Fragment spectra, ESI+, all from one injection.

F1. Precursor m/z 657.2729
195.0630 21 C8H12NaO4+
209.0787 11 C9H14NaO4+
213.0736 11 C8H14NaO5+
281.0994 26 C12H18NaO6+
295.1148 24 C13H20NaO6+
299.1099 10 C12H20NaO7+
367.1370 10
381.1526 19
467.1894 12
657.2738 100 C29H46NaO15+ (precursor)
Ion C29H46NaO15+, likely [M+Na]+ of C29H46O15; structure open. Retention time: 10.0 min.
Ranked candidates for C29H46O15 [M+Na]+: COC(=O)CC(C)OC(=O)CC(C)OC(=O)CC(C)OC(=O)CC(C)OC(=O)CC(C)OC(=O)CC(C)OC(=O)CC(C)O (in silico), p=0.18; something else, p=0.82

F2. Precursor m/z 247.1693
105.0700 14 C8H9+
131.0856 100 C10H11+
145.1013 13 C11H13+
149.0599 11 C9H9O2+
159.0807 42 C11H11O+
163.0756 13 C10H11O2+
187.1483 18 C14H19+
191.1068 93 C12H15O2+
215.1433 13 C15H19O+
247.1693 29 C16H23O2+ (precursor)
Ion formula C16H23O2+; adduct and structure open. Retention time: 10.0 min.

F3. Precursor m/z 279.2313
81.0701 82 C6H9+
93.0701 20 C7H9+
95.0856 93 C7H11+
99.0805 19 C6H11O+
109.1013 54 C8H13+
121.1013 20 C9H13+
123.1169 31 C9H15+
147.1169 21 C11H15+
219.1747 100 C15H23O+
279.2315 66 C18H31O2+ (precursor)
Ion formula C18H31O2+; adduct and structure open. Retention time: 10.0 min.

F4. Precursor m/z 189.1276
105.0700 7 C8H9+
119.0857 22 C9H11+
133.1015 6 C10H13+
143.0860 11 C11H11+
145.1017 4 C11H13+
147.1170 7 C11H15+
156.0938 17 C12H12+•
165.0217 14
171.1171 47 C13H15+
189.1277 100 C13H17O+ (precursor)
Ion formula C13H17O+; adduct and structure open. Retention time: 10.0 min.

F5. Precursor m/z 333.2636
81.0701 33 C6H9+
91.0543 100 C7H7+
92.0576 39
95.0856 31 C7H11+
109.1014 18 C8H13+
121.1014 15 C9H13+
125.0963 15 C8H13O+
240.2687 24
241.2720 60
279.2317 41 C18H31O2+
Ion C18H37O5+, likely [M+H]+ of C18H36O5; structure open. Likely class: Fatty Acyls. Retention time: 10.0 min.

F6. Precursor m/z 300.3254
83.0857 5 C6H11+
97.1013 5 C7H13+
191.1067 10
247.1694 10
282.3154 100 C19H40N+
300.3255 21 C19H42NO+ (precursor)
Ion C19H42NO+, likely [M+H]+ of C19H41NO; structure open. Retention time: 10.0 min.
Ranked candidates for C19H41NO [M+H]+: 1-aminononadecan-2-ol, CCCCCCCCCCCCCCCCCC(O)CN, p=0.11; something else, p=0.89

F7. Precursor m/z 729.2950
195.0629 32 C8H12NaO4+
213.0737 9 C8H14NaO5+
281.0995 53 C12H18NaO6+
299.1097 11 C12H20NaO7+
367.1369 32
385.1473 12
453.1736 18
471.1839 10
539.2106 10
729.2952 100 C32H50NaO17+ (precursor)
Ion C32H50NaO17+, likely [M+Na]+ of C32H50O17; structure open. Retention time: 10.0 min.
Ranked candidates for C32H50O17 [M+Na]+: CC(O)CC(=O)OC(C)CC(=O)OC(C)CC(=O)OC(C)CC(=O)OC(C)CC(=O)OC(C)CC(=O)OC(C)CC(=O)OC(C)CC(=O)O (in silico), p=0.23; something else, p=0.77

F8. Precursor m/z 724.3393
87.0442 17 C4H7O2+
155.0705 100 C8H11O3+
173.0811 15 C8H13O4+
191.0916 5 C8H15O5+
241.1073 16 C12H17O5+
259.1177 18 C12H19O6+
277.1282 4 C12H21O7+
345.1549 14 C16H25O8+
431.1915 4 C20H31O10+
Ion C32H54NO17+, likely [M+NH4]+ of C32H50O17; structure open. Retention time: 10.0 min.
Ranked candidates for C32H50O17 [M+NH4]+: CC(O)CC(=O)OC(C)CC(=O)OC(C)CC(=O)OC(C)CC(=O)OC(C)CC(=O)OC(C)CC(=O)OC(C)CC(=O)OC(C)CC(=O)O (in silico), p=0.24; something else, p=0.76

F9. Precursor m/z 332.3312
91.0543 40 C7H7+
149.0599 3
240.2688 24 C16H34N+
279.2317 4
332.3313 100 C23H42N+ (precursor)
Ion formula C23H42N+; adduct and structure open. Retention time: 10.0 min.

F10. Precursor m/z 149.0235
93.0337 3 C6H5O+
105.0336 8 C7H5O+
111.0442 2
121.0285 20 C7H5O2+
149.0236 100 C8H5O3+ (precursor)
Ion formula C8H5O3+; adduct and structure open. Retention time: 10.0 min.

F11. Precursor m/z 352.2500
199.1484 10
201.1640 100 C15H21+
211.1483 6
229.1591 99
247.1695 15 C16H23O2+
271.2056 31 C19H27O+
281.1900 5 C20H25O+
299.2003 62 C20H27O2+
317.2112 65 C20H29O3+
335.2217 31 C20H31O4+
Ion C20H34NO4+, likely [M+NH4]+ of C20H30O4; structure open. Retention time: 10.1 min.

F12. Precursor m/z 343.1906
197.0962 5 C14H13O+
207.1171 4 C16H15+
211.1119 5 C15H15O+
225.1278 63 C16H17O+
229.1226 8 C15H17O2+
265.1587 18 C19H21O+
283.1691 100 C19H23O2+
311.1638 12 C20H23O3+
325.1799 16 C21H25O3+
343.1895 16 C21H27O4+ (precursor)
Ion formula C21H27O4+; adduct and structure open. Retention time: 10.1 min.

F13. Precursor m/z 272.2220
81.0701 7 C6H9+
95.0856 11 C7H11+
109.1013 9 C8H13+
121.1013 7 C9H13+
135.1169 7 C10H15+
138.1279 5 C9H16N+
152.1435 7 C10H18N+
191.1796 8 C14H23+
208.2062 20 C14H26N+
254.2115 100 C15H28NO2+
Ion C15H30NO3+, likely [M+H]+ of C15H29NO3; structure open. Retention time: 10.1 min.
Ranked candidates for C15H29NO3 [M+H]+: 15-amino-15-oxopentadecanoic acid, NC(=O)CCCCCCCCCCCCCC(=O)O (in silico), p=0.16; something else, p=0.84

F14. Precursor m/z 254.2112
81.0702 19 C6H9+
83.0858 17 C6H11+
95.0856 32 C7H11+
109.1013 24 C8H13+
121.1013 20 C9H13+
135.1169 17 C10H15+
152.1434 15 C10H18N+
191.1795 13 C14H23+
208.2062 41 C14H26N+
254.2116 100 C15H28NO2+ (precursor)
Ion formula C15H28NO2+; adduct and structure open. Retention time: 10.1 min.

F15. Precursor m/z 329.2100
95.0856 7 C7H11+
101.0711 8
155.0856 8 C12H11+
175.1120 8 C12H15O+
195.1171 8 C15H15+
211.1484 15 C16H19+
251.1795 28 C19H23+
269.1900 100 C19H25O+
311.2000 78 C21H27O2+
329.2116 31 C21H29O3+ (precursor)
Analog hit: 9-hydroxy-7-(2-hydroxypropan-2-yl)-1,4a-dimethyl-2,3,4,9,10,10a-hexahydrophenanthrene-1-carboxylic acid | CC(C)(O)c1ccc2c(c1)C(O)CC1C(C)(C(=O)O)CCCC21C | [M+H-H2O]+ | delta +14.0157 | +CH2. That gives C21H29O3+. Most simply one more CH2 (methylated form or homolog), position undetermined. Treat the relationship as a lead only. Retention time: 10.1 min.

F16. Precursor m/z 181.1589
81.0701 43 C6H9+
83.0857 44 C6H11+
93.0700 22 C7H9+
95.0856 31 C7H11+
97.0649 16 C6H9O+
97.1013 35 C7H13+
107.0856 43 C8H11+
121.1013 37 C9H13+
163.1483 100 C12H19+
181.1589 75 C12H21O+ (precursor)
Ion formula C12H21O+; adduct and structure open. Retention time: 10.1 min.

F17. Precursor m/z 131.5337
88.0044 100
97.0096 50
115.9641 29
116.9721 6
Not annotated. Retention time: 10.1 min.

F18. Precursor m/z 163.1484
79.0545 14 C6H7+
81.0701 31 C6H9+
83.0858 6 C6H11+
93.0700 32 C7H9+
95.0856 26 C7H11+
105.0336 20
107.0856 62 C8H11+
121.1013 40 C9H13+
135.1169 11 C10H15+
163.1483 100 C12H19+ (precursor)
Ion formula C12H19+; adduct and structure open. Retention time: 10.1 min.

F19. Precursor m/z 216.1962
81.0701 34 C6H9+
83.0857 85 C6H11+
95.0856 27 C7H11+
97.0650 22 C6H9O+
97.1013 66 C7H13+
107.0856 36 C8H11+
121.1013 31 C9H13+
163.1483 100 C12H19+
181.1588 65 C12H21O+
198.1853 72 C12H24NO+
Ion formula C12H26NO2+; adduct and structure open. Retention time: 10.1 min.

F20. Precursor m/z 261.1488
163.0752 17 C10H11O2+
173.0963 17 C12H13O+
175.1119 100 C12H15O+
191.1430 22 C13H19O+
215.1433 27 C15H19O+
219.1379 23 C14H19O2+
233.1541 23 C15H21O2+
243.1382 24 C16H19O2+
244.1279 40
261.1487 50 C16H21O3+ (precursor)
Ion formula C16H21O3+; adduct and structure open. Retention time: 10.1 min.

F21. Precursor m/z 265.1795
123.1169 15 C9H15+
175.1483 14 C13H19+
177.1639 29 C13H21+
187.1483 10 C14H19+
201.1638 11 C15H21+
205.1589 22 C14H21O+
219.1747 10 C15H23O+
229.1590 16 C16H21O+
247.1694 100 C16H23O2+
265.1797 61 C16H25O3+ (precursor)
Ion formula C16H25O3+; adduct and structure open. Retention time: 10.1 min.

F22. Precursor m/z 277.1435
149.0235 100 C8H5O3+
235.1694 12
Ion formula C16H21O4+; adduct and structure open. Retention time: 10.2 min.

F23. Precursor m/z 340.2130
81.0699 4 C6H9+
95.0856 6 C7H11+
109.1012 5 C8H13+
121.1010 4 C9H13+
149.0235 100 C8H5O3+
205.0860 11
259.2062 5
277.1427 7 C16H21O4+
287.1998 6
305.2096 7
Ion C18H30NO5+, likely [M+NH4]+ of C18H26O5; structure open. Retention time: 10.2 min.

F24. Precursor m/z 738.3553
83.0494 32 C5H7O+
87.0442 18 C4H7O2+
101.0598 8 C5H9O2+
155.0704 100 C8H11O3+
169.0862 18 C9H13O3+
173.0811 15 C8H13O4+
241.1073 11 C12H17O5+
255.1228 7 C13H19O5+
259.1176 15 C12H19O6+
345.1550 8 C16H25O8+
Ion C33H56NO17+, likely [M+NH4]+ of C33H52O17; structure open. Retention time: 10.2 min.

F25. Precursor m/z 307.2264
79.0544 14 C6H7+
81.0701 100 C6H9+
95.0857 12 C7H11+
119.0856 11 C9H11+
161.1326 23 C12H17+
179.1432 14 C12H19O+
197.1540 13 C12H21O2+
207.1383 18 C13H19O2+
289.2165 26 C19H29O2+
307.2261 43 C19H31O3+ (precursor)
Ion formula C19H31O3+; adduct and structure open. Retention time: 10.2 min.
Ranked candidates for C19H30O3 [M+H]+: Oxandrolone, CC12COC(=O)CC1CCC1C2CCC2(C)C1CCC2(C)O, p=0.14; CC12CCC(=O)OC1CCC1C2CCC2(C)C1CCC2(C)O, p=0.04; something else, p=0.82

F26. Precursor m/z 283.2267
81.0701 73 C6H9+
83.0857 29 C6H11+
95.0856 100 C7H11+
109.1013 79 C8H13+
121.1013 33 C9H13+
123.1169 30 C9H15+
135.1169 33 C10H15+
242.2845 76
247.2055 25 C17H27O+
265.2162 68 C17H29O2+
Ion formula C17H31O3+; adduct and structure open. Retention time: 10.2 min.

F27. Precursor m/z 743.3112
195.0629 24 C8H12NaO4+
209.0787 12 C9H14NaO4+
281.0992 34 C12H18NaO6+
295.1148 22 C13H20NaO6+
367.1365 16 C16H24NaO8+
381.1530 15
453.1744 8
467.1894 10
553.2245 8 C25H38NaO12+
743.3105 100 C33H52NaO17+ (precursor)
Ion C33H52NaO17+, likely [M+Na]+ of C33H52O17; structure open. Retention time: 10.2 min.
Ranked candidates for C33H52O17 [M+Na]+: COC(=O)CC(C)OC(=O)CC(C)OC(=O)CC(C)OC(=O)CC(C)OC(=O)CC(C)OC(=O)CC(C)OC(=O)CC(C)OC(=O)CC(C)O (in silico), p=0.16; something else, p=0.84

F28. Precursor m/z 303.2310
81.0692 28 C6H9+
95.0856 20 C7H11+
107.0857 20 C8H11+
109.1013 42 C8H13+
123.1169 35 C9H15+
161.0963 38 C11H13O+
231.1745 27 C16H23O+
267.2100 21 C20H27+
285.2206 79 C20H29O+
303.2311 100 C20H31O2+ (precursor)
Ion formula C20H31O2+; adduct and structure open. Retention time: 10.3 min.

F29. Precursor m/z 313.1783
81.0700 9 C6H9+
95.0856 12 C7H11+
107.0855 13 C8H11+
109.1013 9 C8H13+
155.0856 10 C12H11+
173.0965 8 C12H13O+
209.1330 12 C16H17+
211.1482 36 C16H19+
253.1587 100 C18H21O+
313.1791 53 C20H25O3+ (precursor)
Ion formula C20H25O3+; adduct and structure open. Retention time: 10.3 min.

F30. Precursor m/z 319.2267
81.0701 40 C6H9+
213.1276 33
231.1021 34
241.1587 42 C17H21O+
257.1901 36 C18H25O+
283.1693 35
283.2054 62 C20H27O+
301.1795 86
301.2159 100 C20H29O2+
319.2264 66 C20H31O3+ (precursor)
Ion formula C20H31O3+; adduct and structure open. Retention time: 10.3 min.
Ranked candidates for C20H32O4 [M+H-H2O]+: Prostaglandin A1, CCCCCC(O)C=CC1C=CC(=O)C1CCCCCCC(=O)O, p=0.43; something else, p=0.57

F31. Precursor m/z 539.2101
195.0629 39 C8H12NaO4+
281.0994 77 C12H18NaO6+
367.1368 45
453.1734 26
539.2104 100 C24H36NaO12+ (precursor)
Ion formula C24H36NaO12+; adduct and structure open. Retention time: 10.3 min.

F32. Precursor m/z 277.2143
81.0701 42 C6H9+
93.0700 39 C7H9+
95.0856 32 C7H11+
107.0857 36 C8H11+
121.1013 39 C9H13+
123.0806 57 C8H11O+
149.0235 46
173.1326 36 C13H17+
191.1432 34 C13H19O+
277.2158 100 C18H29O2+ (precursor)
Ion formula C18H29O2+; adduct and structure open. Retention time: 10.3 min.

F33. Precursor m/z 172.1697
85.1014 1 C6H13+
88.0758 21 C4H10NO+
102.0914 11 C5H12NO+
116.1071 3 C6H14NO+
148.9770 1
172.1697 100 C10H22NO+ (precursor)
Ion C10H22NO+, likely [M+H]+ of C10H21NO; structure open. Retention time: 10.4 min.
Ranked candidates for C10H21NO [M+H]+: Decanamide, CCCCCCCCCC(N)=O, p=0.12; N,N-Dimethyloctanamide, CCCCCCCC(=O)N(C)C, p=0.07; something else, p=0.81

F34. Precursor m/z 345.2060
171.0806 9 C12H11O+
203.1067 100 C13H15O2+
215.1070 5 C14H15O2+
227.1433 8 C16H19O+
267.1742 6 C19H23O+
285.1847 12 C19H25O2+
345.2060 29 C21H29O4+ (precursor)
Ion C21H29O4+, likely [M+H]+ of C21H28O4; structure open. Retention time: 10.5 min.
Ranked candidates for C21H28O4 [M+H]+: Methyl 15-hydroxy-7-oxodehydroabietate, COC(=O)C1(C)CCCC2(C)c3ccc(C(C)(C)O)cc3C(=O)CC12, p=0.38; COC(=O)C1(C)CCCC2(C)c3cc(OC)c(C(C)=O)cc3CCC12, p=0.27; COC(=O)C1(C)CCCC2(C)c3cc(O)c(C(C)C)cc3C(=O)CC12, p=0.05; something else, p=0.30

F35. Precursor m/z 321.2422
81.0701 79 C6H9+
95.0856 75 C7H11+
109.1013 70 C8H13+
123.1168 59 C9H15+
257.2259 61 C19H29+
275.2367 69 C19H31O+
285.2211 70 C20H29O+
303.1955 67
303.2318 100 C20H31O2+
321.2421 69 C20H33O3+ (precursor)
Ion formula C20H33O3+; adduct and structure open. Retention time: 10.5 min.

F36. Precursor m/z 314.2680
81.0701 40 C6H9+
95.0855 30 C7H11+
107.0855 36 C8H11+
123.1168 60 C9H15+
153.1274 31 C10H17O+
170.1176 47 C9H16NO2+
186.1489 40 C10H20NO2+
187.1329 87 C10H19O3+
279.2314 100 C18H31O2+
296.2581 53 C18H34NO2+
Ion formula C18H36NO3+; adduct and structure open. Likely class: Fatty Acyls. Retention time: 10.5 min.

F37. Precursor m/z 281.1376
81.0336 4 C5H5O+
83.0493 10 C5H7O+
85.0285 10 C4H5O2+
91.0390 6 C3H7O3+
107.0856 53 C8H11+
111.0441 9 C6H7O2+
119.0855 8 C9H11+
129.0546 9 C6H9O3+
135.0804 100 C9H11O+
147.0652 8 C6H11O4+
Ion formula C15H21O5+; adduct and structure open. Retention time: 10.5 min.
Ranked candidates for C15H22O6 [M+H-H2O]+: Cc1ccc(C2OC(CO)C(O)C(C(O)CO)O2)cc1C, p=0.09; Cc1ccc(C2OCC(O)C(C(O)C(O)CO)O2)c(C)c1, p=0.05; something else, p=0.86

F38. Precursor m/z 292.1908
197.1325 11 C15H17+
199.1116 100 C14H15O+
239.1430 12 C17H19O+
257.1534 58 C17H21O2+
275.1639 9 C17H23O3+
Ion formula C17H26NO3+; adduct and structure open. Retention time: 10.5 min.
